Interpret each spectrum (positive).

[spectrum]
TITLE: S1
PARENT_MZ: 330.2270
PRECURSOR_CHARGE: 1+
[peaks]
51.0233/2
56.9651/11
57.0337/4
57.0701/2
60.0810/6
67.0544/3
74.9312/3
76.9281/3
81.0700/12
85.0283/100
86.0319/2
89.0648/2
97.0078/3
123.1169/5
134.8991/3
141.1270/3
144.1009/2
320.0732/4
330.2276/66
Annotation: CAR 10:1;O, C17H31NO5, [M+H]+; acylcarnitine by its class-specific fragments. The places of the oxygens and of any double bond are not determined. Elutes at 7.3 min.
Peak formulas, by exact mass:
  60.0810: C3H10N+
  81.0700: C6H9+
  85.0283: C4H5O2+
  123.1169: C9H15+
  330.2276: precursor

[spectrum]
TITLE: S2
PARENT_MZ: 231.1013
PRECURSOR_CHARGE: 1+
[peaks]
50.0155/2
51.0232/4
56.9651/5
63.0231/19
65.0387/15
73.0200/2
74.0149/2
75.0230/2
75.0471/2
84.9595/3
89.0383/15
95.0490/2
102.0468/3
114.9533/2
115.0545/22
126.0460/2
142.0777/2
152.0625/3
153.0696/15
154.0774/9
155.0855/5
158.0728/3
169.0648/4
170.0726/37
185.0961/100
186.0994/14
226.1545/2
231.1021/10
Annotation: Ion C14H15O3+, likely [M+H]+ of C14H14O3; structure open. (p = 0.99). Elutes at 9.8 min.
Peak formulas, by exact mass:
  63.0231: C5H3+ loss of C9H12O3
  65.0387: C5H5+ loss of C9H10O3
  89.0383: C7H5+ loss of C7H10O3
  115.0545: C9H7+ loss of C5H8O3
  153.0696: C12H9+ loss of C2H6O3
  155.0855: C12H11+ loss of C2H4O3
  170.0726: C12H10O+•
  185.0961: C13H13O+ loss of CH2O2
  231.1021: precursor

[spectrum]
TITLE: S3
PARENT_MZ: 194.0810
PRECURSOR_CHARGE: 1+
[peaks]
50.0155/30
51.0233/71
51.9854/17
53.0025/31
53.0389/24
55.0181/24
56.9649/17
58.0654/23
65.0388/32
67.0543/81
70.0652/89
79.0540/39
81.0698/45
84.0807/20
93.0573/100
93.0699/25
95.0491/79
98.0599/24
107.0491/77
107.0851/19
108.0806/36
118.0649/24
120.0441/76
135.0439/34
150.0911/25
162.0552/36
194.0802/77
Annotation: Ion C10H12NO3+, likely [M+H]+ of C10H11NO3; structure open. (p = 0.84). Elutes at 7.3 min.
Peak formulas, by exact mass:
  50.0155: C4H2+•
  51.0233: C4H3+ loss of C6H9NO3
  53.0025: C3HO+ loss of C7H11NO2
  53.0389: C4H5+ loss of C6H7NO3
  55.0181: C3H3O+ loss of C7H9NO2
  58.0654: C3H8N+ loss of C7H4O3
  65.0388: C5H5+ loss of C5H7NO3
  67.0543: C5H7+ loss of C5H5NO3
  70.0652: C4H8N+ loss of C6H4O3
  79.0540: C6H7+ loss of C4H5NO3
  81.0698: C6H9+ loss of C4H3NO3
  93.0573: C6H7N+•
  93.0699: C7H9+ loss of C3H3NO3
  95.0491: C6H7O+ loss of C4H5NO2
  98.0599: C5H8NO+ loss of C5H4O2
  107.0491: C7H7O+ loss of C3H5NO2
  107.0851: C8H11+ loss of C2HNO3
  108.0806: C7H10N+ loss of C3H2O3
  118.0649: C8H8N+ loss of C2H4O3
  120.0441: C7H6NO+ loss of C3H6O2
  135.0439: C8H7O2+ loss of C2H5NO
  150.0911: C9H12NO+ loss of CO2
  162.0552: C9H8NO2+ loss of CH4O
  194.0802: precursor
Chance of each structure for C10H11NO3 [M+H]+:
  methyl 4-acetamidobenzoate, COC(=O)c1ccc(NC(C)=O)cc1, p=21%
  something else, p=79%

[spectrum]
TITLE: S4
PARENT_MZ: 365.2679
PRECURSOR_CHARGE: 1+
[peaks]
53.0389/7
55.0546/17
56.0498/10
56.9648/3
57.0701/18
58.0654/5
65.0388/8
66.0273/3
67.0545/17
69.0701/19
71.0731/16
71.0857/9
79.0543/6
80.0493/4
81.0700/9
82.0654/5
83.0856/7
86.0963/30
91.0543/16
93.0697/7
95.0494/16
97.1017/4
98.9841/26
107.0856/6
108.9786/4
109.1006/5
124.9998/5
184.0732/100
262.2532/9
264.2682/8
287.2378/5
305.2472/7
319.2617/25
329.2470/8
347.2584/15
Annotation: The ion is best explained as C22H37O4+. Elutes at 13.7 min.
Peak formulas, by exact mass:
  53.0389: C4H5+
  55.0546: C4H7+
  57.0701: C4H9+
  65.0388: C5H5+
  67.0545: C5H7+
  69.0701: C5H9+
  71.0857: C5H11+
  79.0543: C6H7+
  81.0700: C6H9+
  83.0856: C6H11+
  91.0543: C7H7+
  93.0697: C7H9+
  95.0494: C6H7O+
  97.1017: C7H13+
  107.0856: C8H11+
  109.1006: C8H13+
  184.0732: C9H12O4+•
  287.2378: C20H31O+ loss of C2H6O3
  305.2472: C20H33O2+ loss of C2H4O2
  319.2617: C21H35O2+ loss of CH2O2
  329.2470: C22H33O2+ loss of 2 H2O
  347.2584: C22H35O3+ loss of H2O

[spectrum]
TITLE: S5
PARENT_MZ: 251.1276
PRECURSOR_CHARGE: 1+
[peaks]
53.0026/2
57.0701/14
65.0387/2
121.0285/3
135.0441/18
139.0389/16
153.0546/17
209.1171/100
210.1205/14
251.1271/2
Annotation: The ion is C14H19O4+. (p = 1.00). Elutes at 10.4 min.
Peak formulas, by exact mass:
  57.0701: C4H9+ loss of C10H10O4
  135.0441: C8H7O2+ loss of C6H12O2
  139.0389: C7H7O3+ loss of C7H12O
  153.0546: C8H9O3+ loss of C6H10O
  209.1171: C12H17O3+ loss of C2H2O
  251.1271: precursor

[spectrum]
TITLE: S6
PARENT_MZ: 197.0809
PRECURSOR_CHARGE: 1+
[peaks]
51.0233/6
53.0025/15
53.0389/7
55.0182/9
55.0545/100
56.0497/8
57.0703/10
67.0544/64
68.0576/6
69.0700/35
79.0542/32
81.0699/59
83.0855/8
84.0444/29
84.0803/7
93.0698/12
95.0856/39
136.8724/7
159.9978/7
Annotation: The ion is C10H13O4+. (p = 0.97). Elutes at 8.0 min.
Peak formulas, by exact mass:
  51.0233: C4H3+ loss of C6H10O4
  53.0025: C3HO+ loss of C7H12O3
  53.0389: C4H5+ loss of C6H8O4
  55.0182: C3H3O+ loss of C7H10O3
  55.0545: C4H7+ loss of C6H6O4
  57.0703: C4H9+ loss of C6H4O4
  67.0544: C5H7+ loss of C5H6O4
  69.0700: C5H9+ loss of C5H4O4
  79.0542: C6H7+ loss of C4H6O4
  81.0699: C6H9+ loss of C4H4O4
  83.0855: C6H11+ loss of C4H2O4
  93.0698: C7H9+ loss of C3H4O4
  95.0856: C7H11+ loss of C3H2O4

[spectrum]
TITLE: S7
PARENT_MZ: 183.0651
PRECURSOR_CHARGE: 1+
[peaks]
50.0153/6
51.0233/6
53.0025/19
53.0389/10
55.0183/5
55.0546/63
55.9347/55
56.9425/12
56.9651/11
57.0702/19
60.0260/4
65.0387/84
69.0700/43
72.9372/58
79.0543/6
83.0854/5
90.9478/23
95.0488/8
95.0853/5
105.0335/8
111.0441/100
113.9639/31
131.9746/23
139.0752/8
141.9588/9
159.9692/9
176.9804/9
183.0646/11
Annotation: Ion C9H11O4+, likely [M+H]+ of C9H10O4; structure open. (p = 0.99). Elutes at 5.1 min.
Peak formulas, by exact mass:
  51.0233: C4H3+ loss of C5H8O4
  53.0025: C3HO+ loss of C6H10O3
  53.0389: C4H5+ loss of C5H6O4
  55.0183: C3H3O+ loss of C6H8O3
  55.0546: C4H7+ loss of C5H4O4
  65.0387: C5H5+ loss of C4H6O4
  69.0700: C5H9+ loss of C4H2O4
  79.0543: C6H7+ loss of C3H4O4
  83.0854: C6H11+ loss of C3O4
  95.0488: C6H7O+ loss of C3H4O3
  95.0853: C7H11+ loss of C2O4
  105.0335: C7H5O+ loss of C2H6O3
  111.0441: C6H7O2+ loss of C3H4O2
  139.0752: C8H11O2+ loss of CO2
  183.0646: precursor
Chance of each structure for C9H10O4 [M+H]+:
  Ethyl 3,4-dihydroxybenzoate, CCOC(=O)c1ccc(O)c(O)c1, p=12%
  3-Ethoxy-4-hydroxybenzoic acid, CCOc1cc(C(=O)O)ccc1O, p=10%
  something else, p=78%

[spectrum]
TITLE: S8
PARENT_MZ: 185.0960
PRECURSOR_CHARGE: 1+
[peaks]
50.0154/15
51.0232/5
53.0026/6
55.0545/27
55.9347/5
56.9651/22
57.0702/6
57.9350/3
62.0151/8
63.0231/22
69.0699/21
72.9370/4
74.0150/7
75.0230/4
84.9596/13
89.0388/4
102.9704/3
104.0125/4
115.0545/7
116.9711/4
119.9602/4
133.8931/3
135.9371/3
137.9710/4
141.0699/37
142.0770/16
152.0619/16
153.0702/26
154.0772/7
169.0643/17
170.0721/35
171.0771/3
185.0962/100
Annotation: The ion is C13H13O+. Possibly formed in the source. (p = 0.99). Elutes at 9.8 min.
Peak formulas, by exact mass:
  50.0154: C4H2+•
  51.0232: C4H3+ loss of C9H10O
  53.0026: C3HO+ loss of C10H12
  55.0545: C4H7+ loss of C9H6O
  63.0231: C5H3+ loss of C8H10O
  69.0699: C5H9+ loss of C8H4O
  89.0388: C7H5+ loss of C6H8O
  115.0545: C9H7+ loss of C4H6O
  141.0699: C11H9+ loss of C2H4O
  142.0770: C11H10+•
  152.0619: C12H8+•
  153.0702: C12H9+ loss of CH4O
  154.0772: C12H10+•
  169.0643: C12H9O+ loss of CH4
  170.0721: C12H10O+•
  185.0962: precursor

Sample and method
Organism or sample type: Homo sapiens
MS platform: Q Exactive
Sample: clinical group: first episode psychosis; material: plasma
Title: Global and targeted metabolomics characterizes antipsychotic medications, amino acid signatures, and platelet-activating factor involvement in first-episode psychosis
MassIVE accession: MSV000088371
